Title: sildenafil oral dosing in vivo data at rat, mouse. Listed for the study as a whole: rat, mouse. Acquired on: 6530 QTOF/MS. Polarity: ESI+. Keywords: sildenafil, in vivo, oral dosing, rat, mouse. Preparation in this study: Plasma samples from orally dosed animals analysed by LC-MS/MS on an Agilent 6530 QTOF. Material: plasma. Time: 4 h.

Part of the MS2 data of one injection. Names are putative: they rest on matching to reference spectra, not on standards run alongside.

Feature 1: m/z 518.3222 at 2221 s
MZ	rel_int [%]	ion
104.1073	100	C5H14NO+
105.1093	6
124.9990	9
146.9819	27	C2H5NaO4P+
176.9915	2	C3H7NaO5P+
184.0737	53
313.2735	17	C19H37O3+
314.2787	5
459.2481	12	C21H41NaO7P+ loss of C3H9N
460.2498	4
Annotation?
[M+Na]+ of C24H50NO7P. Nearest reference: LPC 16:0; the fit is partial. The spectrum gives chain length, not branching or attachment site.

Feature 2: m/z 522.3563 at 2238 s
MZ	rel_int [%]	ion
104.1077	71	C5H14NO+
105.1105	4
125.0001	20	C2H6O4P+
166.0630	5	C5H13NO3P+
184.0738	100	C5H15NO4P+
184.1911	6
185.0766	6
What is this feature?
LPC 18:1, C26H52NO7P, [M+H]+; lysophosphatidylcholine by its class-specific fragments.

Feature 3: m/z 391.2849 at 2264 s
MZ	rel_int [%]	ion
107.0822	5
120.0444	6
122.0375	5
149.0223	100	C8H5O3+
150.0263	12
157.0917	5
178.0862	7
179.0830	5
202.1229	8
293.1756	14	C17H25O4+ loss of C7H14
Annotation?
C24H39O4+; most likely C24H38O4 as [M+H]+. No structure assigned. Class: Benzene and substituted derivatives. Estimated probability 0.92.

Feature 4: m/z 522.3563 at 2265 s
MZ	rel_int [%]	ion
104.1072	74	C5H14NO+
105.1098	4
125.0001	20	C2H6O4P+
166.0638	5	C5H13NO3P+
184.0734	100	C5H15NO4P+
185.0779	5
What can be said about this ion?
lysophosphatidylcholine; LPC 18:1; C26H52NO7P; [M+H]+.

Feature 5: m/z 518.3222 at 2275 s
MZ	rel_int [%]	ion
104.1067	86	C5H14NO+
124.9981	19
146.9759	7
166.0603	5
184.0728	100
185.0772	5
313.2752	2
415.2170	3
Which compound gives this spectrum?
Composition C24H50NNaO7P+; not identified further. Class: Glycerophospholipids. Another ion of the same compound would help confirm this. Estimated probability 0.97.
